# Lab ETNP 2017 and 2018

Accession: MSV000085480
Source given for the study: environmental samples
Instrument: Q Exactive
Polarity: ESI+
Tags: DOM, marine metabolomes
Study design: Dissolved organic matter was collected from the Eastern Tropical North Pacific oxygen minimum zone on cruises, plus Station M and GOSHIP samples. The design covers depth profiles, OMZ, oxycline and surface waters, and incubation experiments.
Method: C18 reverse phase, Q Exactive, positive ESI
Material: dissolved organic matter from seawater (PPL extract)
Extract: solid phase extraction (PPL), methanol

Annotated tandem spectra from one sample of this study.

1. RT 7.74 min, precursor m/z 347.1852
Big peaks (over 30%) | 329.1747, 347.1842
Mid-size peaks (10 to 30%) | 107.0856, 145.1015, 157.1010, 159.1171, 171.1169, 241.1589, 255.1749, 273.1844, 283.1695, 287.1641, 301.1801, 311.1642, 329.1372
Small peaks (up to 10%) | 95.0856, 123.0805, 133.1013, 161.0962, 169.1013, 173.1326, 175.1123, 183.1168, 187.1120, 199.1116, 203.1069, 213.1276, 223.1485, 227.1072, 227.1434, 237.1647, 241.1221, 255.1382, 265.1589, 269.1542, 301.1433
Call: Ion formula C20H27O5+; adduct and structure open.
Peaks: 347.1842 C20H27O5+ precursor; 329.1747 C20H25O4+ loss of H2O; 311.1642 C20H23O3+ loss of 2 H2O; 301.1801 C19H25O3+ loss of CH2O2; 301.1433 C18H21O4+ loss of C2H6O; 287.1641 C18H23O3+ loss of C2H4O2; 283.1695 C19H23O2+ loss of CH2O2 + H2O; 273.1844 C18H25O2+ loss of C2H2O3; 269.1542 C18H21O2+ loss of C2H6O3; 265.1589 C19H21O+ loss of CH6O4; 255.1749 C18H23O+ loss of C2H4O4; 255.1382 C17H19O2+ loss of C3H8O3; 241.1589 C17H21O+; 241.1221 C16H17O2+; 237.1647 C18H21+; 227.1434 C16H19O+; 227.1072 C15H15O2+; 223.1485 C17H19+; 213.1276 C15H17O+; 203.1069 C13H15O2+; 199.1116 C14H15O+; 187.1120 C13H15O+; 183.1168 C14H15+; 175.1123 C12H15O+; 173.1326 C13H17+; 171.1169 C13H15+; 169.1013 C13H13+; 161.0962 C11H13O+; 159.1171 C12H15+; 157.1010 C12H13+; 145.1015 C11H13+; 133.1013 C10H13+; 123.0805 C8H11O+; 107.0856 C8H11+; 95.0856 C7H11+

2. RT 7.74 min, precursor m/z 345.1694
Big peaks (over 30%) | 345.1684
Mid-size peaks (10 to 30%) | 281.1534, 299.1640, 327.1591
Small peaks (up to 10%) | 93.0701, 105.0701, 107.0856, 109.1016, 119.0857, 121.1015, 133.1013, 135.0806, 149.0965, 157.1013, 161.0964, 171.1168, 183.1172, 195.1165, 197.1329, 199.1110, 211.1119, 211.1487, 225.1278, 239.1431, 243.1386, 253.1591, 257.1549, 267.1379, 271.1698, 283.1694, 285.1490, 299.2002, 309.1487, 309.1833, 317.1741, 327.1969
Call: Ion formula C20H25O5+; adduct and structure open.
Peaks: 345.1684 C20H25O5+ precursor; 327.1591 C20H23O4+ loss of H2O; 317.1741 C19H25O4+ loss of CO; 309.1487 C20H21O3+ loss of 2 H2O; 299.1640 C19H23O3+ loss of CH2O2; 285.1490 C18H21O3+ loss of C2H4O2; 283.1694 C19H23O2+ loss of CH2O3; 281.1534 C19H21O2+ loss of CH2O2 + H2O; 271.1698 C18H23O2+ loss of C2H2O3; 267.1379 C18H19O2+ loss of C2H6O3; 253.1591 C18H21O+ loss of C2H4O4; 243.1386 C16H19O2+; 239.1431 C17H19O+; 225.1278 C16H17O+; 211.1487 C16H19+; 211.1119 C15H15O+; 199.1110 C14H15O+; 197.1329 C15H17+; 195.1165 C15H15+; 183.1172 C14H15+; 171.1168 C13H15+; 161.0964 C11H13O+; 157.1013 C12H13+; 149.0965 C10H13O+; 135.0806 C9H11O+; 133.1013 C10H13+; 121.1015 C9H13+; 119.0857 C9H11+; 109.1016 C8H13+; 107.0856 C8H11+; 105.0701 C8H9+; 93.0701 C7H9+

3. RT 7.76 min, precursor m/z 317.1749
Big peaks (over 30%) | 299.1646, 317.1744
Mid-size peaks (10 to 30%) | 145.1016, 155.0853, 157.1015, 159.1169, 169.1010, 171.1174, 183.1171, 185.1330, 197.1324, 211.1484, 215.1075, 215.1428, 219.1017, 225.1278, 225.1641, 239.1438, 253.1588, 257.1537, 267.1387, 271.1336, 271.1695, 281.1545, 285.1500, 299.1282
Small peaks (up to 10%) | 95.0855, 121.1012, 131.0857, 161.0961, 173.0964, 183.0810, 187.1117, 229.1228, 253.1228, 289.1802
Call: Ion formula C19H25O4+; adduct and structure open.
Peaks: 317.1744 C19H25O4+ precursor; 299.1646 C19H23O3+ loss of H2O; 289.1802 C18H25O3+ loss of CO; 281.1545 C19H21O2+ loss of 2 H2O; 271.1695 C18H23O2+ loss of CH2O2; 271.1336 C17H19O3+ loss of C2H6O; 267.1387 C18H19O2+ loss of CH6O2; 257.1537 C17H21O2+ loss of C2H4O2; 253.1588 C18H21O+ loss of CH2O2 + H2O; 253.1228 C17H17O2+ loss of C2H8O2; 239.1438 C17H19O+ loss of C2H6O3; 229.1228 C15H17O2+ loss of C4H8O2; 225.1641 C17H21+ loss of C2H4O4; 225.1278 C16H17O+ loss of C3H8O3; 219.1017 C13H15O3+ loss of C6H10O; 215.1428 C15H19O+; 215.1075 C14H15O2+; 211.1484 C16H19+; 197.1324 C15H17+; 187.1117 C13H15O+; 185.1330 C14H17+; 183.1171 C14H15+; 183.0810 C13H11O+; 173.0964 C12H13O+; 171.1174 C13H15+; 169.1010 C13H13+; 161.0961 C11H13O+; 159.1169 C12H15+; 157.1015 C12H13+; 155.0853 C12H11+; 145.1016 C11H13+; 131.0857 C10H11+; 121.1012 C9H13+; 95.0855 C7H11+

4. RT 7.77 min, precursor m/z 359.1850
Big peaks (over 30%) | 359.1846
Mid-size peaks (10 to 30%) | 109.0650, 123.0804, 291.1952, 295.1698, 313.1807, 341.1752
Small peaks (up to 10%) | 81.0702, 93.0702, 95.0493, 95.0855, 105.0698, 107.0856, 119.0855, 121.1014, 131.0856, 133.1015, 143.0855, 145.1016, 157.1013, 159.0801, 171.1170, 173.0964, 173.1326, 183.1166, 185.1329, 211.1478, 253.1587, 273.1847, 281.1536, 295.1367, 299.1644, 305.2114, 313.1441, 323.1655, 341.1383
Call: Ion formula C21H27O5+; adduct and structure open.
Peaks: 359.1846 C21H27O5+ precursor; 341.1752 C21H25O4+ loss of H2O; 313.1807 C20H25O3+ loss of CH2O2; 313.1441 C19H21O4+ loss of C2H6O; 299.1644 C19H23O3+ loss of C2H4O2; 295.1698 C20H23O2+ loss of CH2O2 + H2O; 281.1536 C19H21O2+ loss of C2H6O3; 273.1847 C18H25O2+ loss of C3H2O3; 253.1587 C18H21O+; 211.1478 C16H19+; 185.1329 C14H17+; 183.1166 C14H15+; 173.1326 C13H17+; 173.0964 C12H13O+; 171.1170 C13H15+; 159.0801 C11H11O+; 157.1013 C12H13+; 145.1016 C11H13+; 143.0855 C11H11+; 133.1015 C10H13+; 131.0856 C10H11+; 123.0804 C8H11O+; 121.1014 C9H13+; 119.0855 C9H11+; 109.0650 C7H9O+; 107.0856 C8H11+; 105.0698 C8H9+; 95.0855 C7H11+; 95.0493 C6H7O+; 93.0702 C7H9+; 81.0702 C6H9+

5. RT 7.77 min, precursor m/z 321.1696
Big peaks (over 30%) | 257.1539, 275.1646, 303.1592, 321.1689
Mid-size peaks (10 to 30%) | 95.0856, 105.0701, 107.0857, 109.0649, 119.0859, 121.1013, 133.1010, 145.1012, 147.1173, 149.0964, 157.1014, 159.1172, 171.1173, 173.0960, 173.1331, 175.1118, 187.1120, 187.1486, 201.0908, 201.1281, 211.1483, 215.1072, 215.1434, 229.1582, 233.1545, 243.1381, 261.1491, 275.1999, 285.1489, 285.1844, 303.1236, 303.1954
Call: Likely formula C18H24O5 ([M+H]+, ion C18H25O5+).
Peaks: 321.1689 C18H25O5+ precursor; 303.1592 C18H23O4+ loss of H2O; 285.1489 C18H21O3+ loss of 2 H2O; 275.1646 C17H23O3+ loss of CH2O2; 261.1491 C16H21O3+ loss of C2H4O2; 257.1539 C17H21O2+ loss of CH2O2 + H2O; 243.1381 C16H19O2+ loss of C2H6O3; 233.1545 C15H21O2+ loss of C3H4O3; 229.1582 C16H21O+ loss of C2H4O4; 215.1434 C15H19O+; 215.1072 C14H15O2+; 211.1483 C16H19+; 201.1281 C14H17O+; 201.0908 C13H13O2+; 187.1486 C14H19+; 187.1120 C13H15O+; 175.1118 C12H15O+; 173.1331 C13H17+; 173.0960 C12H13O+; 171.1173 C13H15+; 159.1172 C12H15+; 157.1014 C12H13+; 149.0964 C10H13O+; 147.1173 C11H15+; 145.1012 C11H13+; 133.1010 C10H13+; 121.1013 C9H13+; 119.0859 C9H11+; 109.0649 C7H9O+; 107.0857 C8H11+; 105.0701 C8H9+; 95.0856 C7H11+

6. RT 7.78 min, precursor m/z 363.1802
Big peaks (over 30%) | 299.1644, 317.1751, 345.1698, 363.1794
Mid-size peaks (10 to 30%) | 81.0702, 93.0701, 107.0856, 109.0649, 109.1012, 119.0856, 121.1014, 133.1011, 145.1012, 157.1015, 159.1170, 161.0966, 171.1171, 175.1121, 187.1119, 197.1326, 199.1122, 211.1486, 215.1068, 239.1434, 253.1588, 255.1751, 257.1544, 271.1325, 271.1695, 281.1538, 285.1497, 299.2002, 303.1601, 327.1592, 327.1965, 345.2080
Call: Likely formula C20H26O6 ([M+H]+, ion C20H27O6+).
Peaks: 363.1794 C20H27O6+ precursor; 345.1698 C20H25O5+ loss of H2O; 327.1592 C20H23O4+ loss of 2 H2O; 317.1751 C19H25O4+ loss of CH2O2; 303.1601 C18H23O4+ loss of C2H4O2; 299.1644 C19H23O3+ loss of CH2O2 + H2O; 281.1538 C19H21O2+ loss of CH6O4; 271.1695 C18H23O2+ loss of C2H4O4; 271.1325 C17H19O3+ loss of C3H8O3; 257.1544 C17H21O2+; 255.1751 C18H23O+; 253.1588 C18H21O+; 239.1434 C17H19O+; 215.1068 C14H15O2+; 211.1486 C16H19+; 199.1122 C14H15O+; 197.1326 C15H17+; 187.1119 C13H15O+; 175.1121 C12H15O+; 171.1171 C13H15+; 161.0966 C11H13O+; 159.1170 C12H15+; 157.1015 C12H13+; 145.1012 C11H13+; 133.1011 C10H13+; 121.1014 C9H13+; 119.0856 C9H11+; 109.1012 C8H13+; 109.0649 C7H9O+; 107.0856 C8H11+; 93.0701 C7H9+; 81.0702 C6H9+

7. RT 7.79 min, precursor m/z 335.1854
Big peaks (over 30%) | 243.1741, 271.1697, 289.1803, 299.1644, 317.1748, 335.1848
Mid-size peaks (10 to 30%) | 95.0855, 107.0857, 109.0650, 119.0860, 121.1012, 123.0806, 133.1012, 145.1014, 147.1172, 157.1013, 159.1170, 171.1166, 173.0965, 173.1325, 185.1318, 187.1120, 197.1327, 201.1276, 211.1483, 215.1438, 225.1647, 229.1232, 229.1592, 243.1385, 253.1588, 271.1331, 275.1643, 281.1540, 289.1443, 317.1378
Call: Ion formula C19H27O5+; adduct and structure open.
Peaks: 335.1848 C19H27O5+ precursor; 317.1748 C19H25O4+ loss of H2O; 299.1644 C19H23O3+ loss of 2 H2O; 289.1803 C18H25O3+ loss of CH2O2; 289.1443 C17H21O4+ loss of C2H6O; 281.1540 C19H21O2+ loss of 3 H2O; 275.1643 C17H23O3+ loss of C2H4O2; 271.1697 C18H23O2+ loss of CH2O2 + H2O; 271.1331 C17H19O3+ loss of C2H8O2; 253.1588 C18H21O+ loss of CH6O4; 243.1741 C17H23O+ loss of C2H4O4; 243.1385 C16H19O2+ loss of C3H8O3; 229.1592 C16H21O+; 229.1232 C15H17O2+; 225.1647 C17H21+; 215.1438 C15H19O+; 211.1483 C16H19+; 201.1276 C14H17O+; 197.1327 C15H17+; 187.1120 C13H15O+; 185.1318 C14H17+; 173.1325 C13H17+; 173.0965 C12H13O+; 171.1166 C13H15+; 159.1170 C12H15+; 157.1013 C12H13+; 147.1172 C11H15+; 145.1014 C11H13+; 133.1012 C10H13+; 123.0806 C8H11O+; 121.1012 C9H13+; 119.0860 C9H11+; 109.0650 C7H9O+; 107.0857 C8H11+; 95.0855 C7H11+

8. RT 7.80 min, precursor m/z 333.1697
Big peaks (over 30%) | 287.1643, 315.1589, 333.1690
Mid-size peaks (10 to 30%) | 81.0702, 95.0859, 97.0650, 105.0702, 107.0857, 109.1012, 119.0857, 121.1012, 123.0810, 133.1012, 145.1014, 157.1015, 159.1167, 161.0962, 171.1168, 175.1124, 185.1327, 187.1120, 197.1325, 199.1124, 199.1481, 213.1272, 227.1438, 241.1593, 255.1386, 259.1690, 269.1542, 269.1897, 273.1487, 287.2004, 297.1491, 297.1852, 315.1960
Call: Ion formula C19H25O5+; adduct and structure open.
Peaks: 333.1690 C19H25O5+ precursor; 315.1589 C19H23O4+ loss of H2O; 297.1491 C19H21O3+ loss of 2 H2O; 287.1643 C18H23O3+ loss of CH2O2; 273.1487 C17H21O3+ loss of C2H4O2; 269.1542 C18H21O2+ loss of CH2O2 + H2O; 259.1690 C17H23O2+ loss of C2H2O3; 255.1386 C17H19O2+ loss of C2H6O3; 241.1593 C17H21O+ loss of C2H4O4; 227.1438 C16H19O+; 213.1272 C15H17O+; 199.1481 C15H19+; 199.1124 C14H15O+; 197.1325 C15H17+; 187.1120 C13H15O+; 185.1327 C14H17+; 175.1124 C12H15O+; 171.1168 C13H15+; 161.0962 C11H13O+; 159.1167 C12H15+; 157.1015 C12H13+; 145.1014 C11H13+; 133.1012 C10H13+; 123.0810 C8H11O+; 121.1012 C9H13+; 119.0857 C9H11+; 109.1012 C8H13+; 107.0857 C8H11+; 105.0702 C8H9+; 97.0650 C6H9O+; 95.0859 C7H11+; 81.0702 C6H9+

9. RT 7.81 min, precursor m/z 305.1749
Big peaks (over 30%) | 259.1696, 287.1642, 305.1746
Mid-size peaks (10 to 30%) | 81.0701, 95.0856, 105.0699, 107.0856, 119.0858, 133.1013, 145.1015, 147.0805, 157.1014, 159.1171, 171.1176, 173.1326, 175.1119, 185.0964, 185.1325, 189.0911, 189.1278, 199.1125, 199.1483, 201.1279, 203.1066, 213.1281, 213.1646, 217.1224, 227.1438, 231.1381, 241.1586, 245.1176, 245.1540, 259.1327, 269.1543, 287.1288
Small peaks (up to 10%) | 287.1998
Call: Ion formula C18H25O4+; adduct and structure open.
Peaks: 305.1746 C18H25O4+ precursor; 287.1642 C18H23O3+ loss of H2O; 269.1543 C18H21O2+ loss of 2 H2O; 259.1696 C17H23O2+ loss of CH2O2; 259.1327 C16H19O3+ loss of C2H6O; 245.1540 C16H21O2+ loss of C2H4O2; 245.1176 C15H17O3+ loss of C3H8O; 241.1586 C17H21O+ loss of CH2O2 + H2O; 231.1381 C15H19O2+ loss of C3H6O2; 227.1438 C16H19O+ loss of C2H6O3; 217.1224 C14H17O2+ loss of C4H8O2; 213.1646 C16H21+ loss of C2H4O4; 213.1281 C15H17O+ loss of C3H8O3; 203.1066 C13H15O2+; 201.1279 C14H17O+; 199.1483 C15H19+; 199.1125 C14H15O+; 189.1278 C13H17O+; 189.0911 C12H13O2+; 185.1325 C14H17+; 185.0964 C13H13O+; 175.1119 C12H15O+; 173.1326 C13H17+; 171.1176 C13H15+; 159.1171 C12H15+; 157.1014 C12H13+; 147.0805 C10H11O+; 145.1015 C11H13+; 133.1013 C10H13+; 119.0858 C9H11+; 107.0856 C8H11+; 105.0699 C8H9+; 95.0856 C7H11+; 81.0701 C6H9+

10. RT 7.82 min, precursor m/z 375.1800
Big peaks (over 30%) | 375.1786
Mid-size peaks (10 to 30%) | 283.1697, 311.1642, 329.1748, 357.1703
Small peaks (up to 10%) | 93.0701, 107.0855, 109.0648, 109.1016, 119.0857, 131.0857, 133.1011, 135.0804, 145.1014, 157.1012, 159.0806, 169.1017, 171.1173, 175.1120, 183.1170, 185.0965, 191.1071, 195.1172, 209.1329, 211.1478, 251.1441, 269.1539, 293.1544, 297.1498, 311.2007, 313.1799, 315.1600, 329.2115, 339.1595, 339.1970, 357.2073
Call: Ion formula C21H27O6+; adduct and structure open.
Peaks: 375.1786 C21H27O6+ precursor; 357.1703 C21H25O5+ loss of H2O; 339.1595 C21H23O4+ loss of 2 H2O; 329.1748 C20H25O4+ loss of CH2O2; 315.1600 C19H23O4+ loss of C2H4O2; 313.1799 C20H25O3+ loss of CH2O3; 311.1642 C20H23O3+ loss of CH2O2 + H2O; 293.1544 C20H21O2+ loss of CH6O4; 283.1697 C19H23O2+ loss of C2H4O4; 269.1539 C18H21O2+; 251.1441 C18H19O+; 211.1478 C16H19+; 209.1329 C16H17+; 195.1172 C15H15+; 191.1071 C12H15O2+; 185.0965 C13H13O+; 183.1170 C14H15+; 175.1120 C12H15O+; 171.1173 C13H15+; 169.1017 C13H13+; 159.0806 C11H11O+; 157.1012 C12H13+; 145.1014 C11H13+; 135.0804 C9H11O+; 133.1011 C10H13+; 131.0857 C10H11+; 119.0857 C9H11+; 109.1016 C8H13+; 109.0648 C7H9O+; 107.0855 C8H11+; 93.0701 C7H9+

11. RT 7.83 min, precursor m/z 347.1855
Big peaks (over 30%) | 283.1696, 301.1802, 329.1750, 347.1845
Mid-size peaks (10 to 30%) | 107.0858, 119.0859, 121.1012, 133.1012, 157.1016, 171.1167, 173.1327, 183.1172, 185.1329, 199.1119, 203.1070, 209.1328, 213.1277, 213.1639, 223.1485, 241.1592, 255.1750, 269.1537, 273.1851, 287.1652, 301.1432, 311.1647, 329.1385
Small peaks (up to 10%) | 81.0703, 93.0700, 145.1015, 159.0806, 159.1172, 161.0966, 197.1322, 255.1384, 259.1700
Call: Ion formula C20H27O5+; adduct and structure open.
Peaks: 347.1845 C20H27O5+ precursor; 329.1750 C20H25O4+ loss of H2O; 311.1647 C20H23O3+ loss of 2 H2O; 301.1802 C19H25O3+ loss of CH2O2; 301.1432 C18H21O4+ loss of C2H6O; 287.1652 C18H23O3+ loss of C2H4O2; 283.1696 C19H23O2+ loss of CH2O2 + H2O; 273.1851 C18H25O2+ loss of C2H2O3; 269.1537 C18H21O2+ loss of C2H6O3; 259.1700 C17H23O2+ loss of C3H4O3; 255.1750 C18H23O+ loss of C2H4O4; 255.1384 C17H19O2+ loss of C3H8O3; 241.1592 C17H21O+; 223.1485 C17H19+; 213.1639 C16H21+; 213.1277 C15H17O+; 209.1328 C16H17+; 203.1070 C13H15O2+; 199.1119 C14H15O+; 197.1322 C15H17+; 185.1329 C14H17+; 183.1172 C14H15+; 173.1327 C13H17+; 171.1167 C13H15+; 161.0966 C11H13O+; 159.1172 C12H15+; 159.0806 C11H11O+; 157.1016 C12H13+; 145.1015 C11H13+; 133.1012 C10H13+; 121.1012 C9H13+; 119.0859 C9H11+; 107.0858 C8H11+; 93.0700 C7H9+; 81.0703 C6H9+

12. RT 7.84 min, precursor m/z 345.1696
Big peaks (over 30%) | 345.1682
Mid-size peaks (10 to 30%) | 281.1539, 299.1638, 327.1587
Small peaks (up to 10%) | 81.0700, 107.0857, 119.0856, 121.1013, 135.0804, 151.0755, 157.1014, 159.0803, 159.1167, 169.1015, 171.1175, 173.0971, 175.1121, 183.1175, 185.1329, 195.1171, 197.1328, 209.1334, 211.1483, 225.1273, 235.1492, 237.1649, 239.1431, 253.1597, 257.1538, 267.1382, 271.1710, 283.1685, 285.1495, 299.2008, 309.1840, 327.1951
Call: Ion formula C20H25O5+; adduct and structure open.
Peaks: 345.1682 C20H25O5+ precursor; 327.1587 C20H23O4+ loss of H2O; 299.1638 C19H23O3+ loss of CH2O2; 285.1495 C18H21O3+ loss of C2H4O2; 283.1685 C19H23O2+ loss of CH2O3; 281.1539 C19H21O2+ loss of CH2O2 + H2O; 267.1382 C18H19O2+ loss of C2H6O3; 257.1538 C17H21O2+ loss of C3H4O3; 253.1597 C18H21O+ loss of C2H4O4; 239.1431 C17H19O+; 235.1492 C18H19+; 225.1273 C16H17O+; 211.1483 C16H19+; 209.1334 C16H17+; 197.1328 C15H17+; 195.1171 C15H15+; 185.1329 C14H17+; 183.1175 C14H15+; 175.1121 C12H15O+; 173.0971 C12H13O+; 171.1175 C13H15+; 169.1015 C13H13+; 159.1167 C12H15+; 159.0803 C11H11O+; 157.1014 C12H13+; 151.0755 C9H11O2+; 135.0804 C9H11O+; 121.1013 C9H13+; 119.0856 C9H11+; 107.0857 C8H11+; 81.0700 C6H9+

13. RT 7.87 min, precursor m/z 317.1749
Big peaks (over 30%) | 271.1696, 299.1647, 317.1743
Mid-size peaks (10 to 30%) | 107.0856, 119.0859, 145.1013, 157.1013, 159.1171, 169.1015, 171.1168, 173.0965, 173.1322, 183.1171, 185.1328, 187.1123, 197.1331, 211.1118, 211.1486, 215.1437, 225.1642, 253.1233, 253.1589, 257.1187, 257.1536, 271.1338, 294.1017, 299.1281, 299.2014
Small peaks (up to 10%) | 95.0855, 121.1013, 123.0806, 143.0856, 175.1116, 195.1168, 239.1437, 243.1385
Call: Ion formula C19H25O4+; adduct and structure open.
Peaks: 317.1743 C19H25O4+ precursor; 299.1647 C19H23O3+ loss of H2O; 271.1696 C18H23O2+ loss of CH2O2; 271.1338 C17H19O3+ loss of C2H6O; 257.1536 C17H21O2+ loss of C2H4O2; 253.1589 C18H21O+ loss of CH2O2 + H2O; 253.1233 C17H17O2+ loss of C2H8O2; 243.1385 C16H19O2+ loss of C3H6O2; 239.1437 C17H19O+ loss of C2H6O3; 225.1642 C17H21+ loss of C2H4O4; 215.1437 C15H19O+; 211.1486 C16H19+; 211.1118 C15H15O+; 197.1331 C15H17+; 195.1168 C15H15+; 187.1123 C13H15O+; 185.1328 C14H17+; 183.1171 C14H15+; 175.1116 C12H15O+; 173.1322 C13H17+; 173.0965 C12H13O+; 171.1168 C13H15+; 169.1015 C13H13+; 159.1171 C12H15+; 157.1013 C12H13+; 145.1013 C11H13+; 143.0856 C11H11+; 123.0806 C8H11O+; 121.1013 C9H13+; 119.0859 C9H11+; 107.0856 C8H11+; 95.0855 C7H11+

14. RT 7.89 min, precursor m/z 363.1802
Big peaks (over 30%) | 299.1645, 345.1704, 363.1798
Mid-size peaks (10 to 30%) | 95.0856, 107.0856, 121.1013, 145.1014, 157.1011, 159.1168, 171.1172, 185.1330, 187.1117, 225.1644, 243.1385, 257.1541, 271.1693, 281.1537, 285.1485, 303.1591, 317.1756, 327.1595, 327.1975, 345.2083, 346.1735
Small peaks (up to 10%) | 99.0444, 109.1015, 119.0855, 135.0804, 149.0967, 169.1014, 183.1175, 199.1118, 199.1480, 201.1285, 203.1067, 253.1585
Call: Likely formula C20H26O6 ([M+H]+, ion C20H27O6+).
Peaks: 363.1798 C20H27O6+ precursor; 345.1704 C20H25O5+ loss of H2O; 327.1595 C20H23O4+ loss of 2 H2O; 317.1756 C19H25O4+ loss of CH2O2; 303.1591 C18H23O4+ loss of C2H4O2; 299.1645 C19H23O3+ loss of CH2O2 + H2O; 285.1485 C18H21O3+ loss of C2H6O3; 281.1537 C19H21O2+ loss of CH6O4; 271.1693 C18H23O2+ loss of C2H4O4; 257.1541 C17H21O2+; 253.1585 C18H21O+; 243.1385 C16H19O2+; 225.1644 C17H21+; 203.1067 C13H15O2+; 201.1285 C14H17O+; 199.1480 C15H19+; 199.1118 C14H15O+; 187.1117 C13H15O+; 185.1330 C14H17+; 183.1175 C14H15+; 171.1172 C13H15+; 169.1014 C13H13+; 159.1168 C12H15+; 157.1011 C12H13+; 149.0967 C10H13O+; 145.1014 C11H13+; 135.0804 C9H11O+; 121.1013 C9H13+; 119.0855 C9H11+; 109.1015 C8H13+; 107.0856 C8H11+; 99.0444 C5H7O2+; 95.0856 C7H11+

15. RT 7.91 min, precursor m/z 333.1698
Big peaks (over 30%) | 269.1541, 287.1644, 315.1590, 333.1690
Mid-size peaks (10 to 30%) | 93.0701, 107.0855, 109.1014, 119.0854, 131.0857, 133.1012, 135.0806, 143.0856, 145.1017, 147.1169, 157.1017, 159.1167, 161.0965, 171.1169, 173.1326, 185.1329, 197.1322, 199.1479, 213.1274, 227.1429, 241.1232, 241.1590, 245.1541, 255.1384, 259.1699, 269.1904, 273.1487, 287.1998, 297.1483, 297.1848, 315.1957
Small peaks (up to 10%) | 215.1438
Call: Ion formula C19H25O5+; adduct and structure open.
Peaks: 333.1690 C19H25O5+ precursor; 315.1590 C19H23O4+ loss of H2O; 297.1483 C19H21O3+ loss of 2 H2O; 287.1644 C18H23O3+ loss of CH2O2; 273.1487 C17H21O3+ loss of C2H4O2; 269.1541 C18H21O2+ loss of CH2O2 + H2O; 259.1699 C17H23O2+ loss of C2H2O3; 255.1384 C17H19O2+ loss of C2H6O3; 245.1541 C16H21O2+ loss of C3H4O3; 241.1590 C17H21O+ loss of C2H4O4; 241.1232 C16H17O2+ loss of C3H8O3; 227.1429 C16H19O+; 215.1438 C15H19O+; 213.1274 C15H17O+; 199.1479 C15H19+; 197.1322 C15H17+; 185.1329 C14H17+; 173.1326 C13H17+; 171.1169 C13H15+; 161.0965 C11H13O+; 159.1167 C12H15+; 157.1017 C12H13+; 147.1169 C11H15+; 145.1017 C11H13+; 143.0856 C11H11+; 135.0806 C9H11O+; 133.1012 C10H13+; 131.0857 C10H11+; 119.0854 C9H11+; 109.1014 C8H13+; 107.0855 C8H11+; 93.0701 C7H9+

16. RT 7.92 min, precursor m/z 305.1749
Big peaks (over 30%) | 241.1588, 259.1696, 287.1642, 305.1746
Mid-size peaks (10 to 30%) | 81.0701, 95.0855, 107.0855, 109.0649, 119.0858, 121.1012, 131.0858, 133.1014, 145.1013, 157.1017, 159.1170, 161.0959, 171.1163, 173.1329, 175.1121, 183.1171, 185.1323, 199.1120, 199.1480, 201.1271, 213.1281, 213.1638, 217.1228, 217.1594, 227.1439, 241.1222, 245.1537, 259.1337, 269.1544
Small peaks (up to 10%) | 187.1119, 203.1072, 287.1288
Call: Ion formula C18H25O4+; adduct and structure open.
Peaks: 305.1746 C18H25O4+ precursor; 287.1642 C18H23O3+ loss of H2O; 269.1544 C18H21O2+ loss of 2 H2O; 259.1696 C17H23O2+ loss of CH2O2; 259.1337 C16H19O3+ loss of C2H6O; 245.1537 C16H21O2+ loss of C2H4O2; 241.1588 C17H21O+ loss of CH2O2 + H2O; 241.1222 C16H17O2+ loss of C2H8O2; 227.1439 C16H19O+ loss of C2H6O3; 217.1594 C15H21O+ loss of C3H4O3; 217.1228 C14H17O2+ loss of C4H8O2; 213.1638 C16H21+ loss of C2H4O4; 213.1281 C15H17O+ loss of C3H8O3; 203.1072 C13H15O2+; 201.1271 C14H17O+; 199.1480 C15H19+; 199.1120 C14H15O+; 187.1119 C13H15O+; 185.1323 C14H17+; 183.1171 C14H15+; 175.1121 C12H15O+; 173.1329 C13H17+; 171.1163 C13H15+; 161.0959 C11H13O+; 159.1170 C12H15+; 157.1017 C12H13+; 145.1013 C11H13+; 133.1014 C10H13+; 131.0858 C10H11+; 121.1012 C9H13+; 119.0858 C9H11+; 109.0649 C7H9O+; 107.0855 C8H11+; 95.0855 C7H11+; 81.0701 C6H9+

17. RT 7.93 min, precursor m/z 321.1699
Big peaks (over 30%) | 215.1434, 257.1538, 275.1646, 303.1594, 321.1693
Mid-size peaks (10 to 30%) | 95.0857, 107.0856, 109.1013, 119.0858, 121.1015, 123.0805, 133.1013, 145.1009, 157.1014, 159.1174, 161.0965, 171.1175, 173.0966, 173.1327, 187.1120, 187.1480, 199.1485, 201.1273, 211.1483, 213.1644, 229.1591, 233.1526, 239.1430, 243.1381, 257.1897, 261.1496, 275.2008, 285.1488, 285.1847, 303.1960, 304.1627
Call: Likely formula C18H24O5 ([M+H]+, ion C18H25O5+).
Peaks: 321.1693 C18H25O5+ precursor; 303.1594 C18H23O4+ loss of H2O; 285.1488 C18H21O3+ loss of 2 H2O; 275.1646 C17H23O3+ loss of CH2O2; 261.1496 C16H21O3+ loss of C2H4O2; 257.1538 C17H21O2+ loss of CH2O2 + H2O; 243.1381 C16H19O2+ loss of C2H6O3; 239.1430 C17H19O+ loss of CH6O4; 229.1591 C16H21O+ loss of C2H4O4; 215.1434 C15H19O+; 213.1644 C16H21+; 211.1483 C16H19+; 201.1273 C14H17O+; 199.1485 C15H19+; 187.1480 C14H19+; 187.1120 C13H15O+; 173.1327 C13H17+; 173.0966 C12H13O+; 171.1175 C13H15+; 161.0965 C11H13O+; 159.1174 C12H15+; 157.1014 C12H13+; 145.1009 C11H13+; 133.1013 C10H13+; 123.0805 C8H11O+; 121.1015 C9H13+; 119.0858 C9H11+; 109.1013 C8H13+; 107.0856 C8H11+; 95.0857 C7H11+

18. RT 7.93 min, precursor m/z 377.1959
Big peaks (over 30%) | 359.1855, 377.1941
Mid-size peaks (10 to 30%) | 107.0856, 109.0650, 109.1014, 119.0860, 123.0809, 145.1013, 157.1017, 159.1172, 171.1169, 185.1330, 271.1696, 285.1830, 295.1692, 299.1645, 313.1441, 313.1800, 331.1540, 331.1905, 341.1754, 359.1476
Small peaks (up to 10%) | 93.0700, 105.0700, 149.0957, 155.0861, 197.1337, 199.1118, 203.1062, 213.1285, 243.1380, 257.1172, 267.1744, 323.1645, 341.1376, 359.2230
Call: Likely formula C21H28O6 ([M+H]+, ion C21H29O6+).
Peaks: 377.1941 C21H29O6+ precursor; 359.1855 C21H27O5+ loss of H2O; 341.1754 C21H25O4+ loss of 2 H2O; 331.1905 C20H27O4+ loss of CH2O2; 331.1540 C19H23O5+ loss of C2H6O; 323.1645 C21H23O3+ loss of 3 H2O; 313.1800 C20H25O3+ loss of CH2O2 + H2O; 313.1441 C19H21O4+ loss of C2H8O2; 299.1645 C19H23O3+ loss of C2H6O3; 295.1692 C20H23O2+ loss of CH6O4; 271.1696 C18H23O2+; 267.1744 C19H23O+; 257.1172 C16H17O3+; 243.1380 C16H19O2+; 203.1062 C13H15O2+; 199.1118 C14H15O+; 185.1330 C14H17+; 171.1169 C13H15+; 159.1172 C12H15+; 157.1017 C12H13+; 155.0861 C12H11+; 149.0957 C10H13O+; 145.1013 C11H13+; 123.0809 C8H11O+; 119.0860 C9H11+; 109.1014 C8H13+; 109.0650 C7H9O+; 107.0856 C8H11+; 105.0700 C8H9+; 93.0700 C7H9+
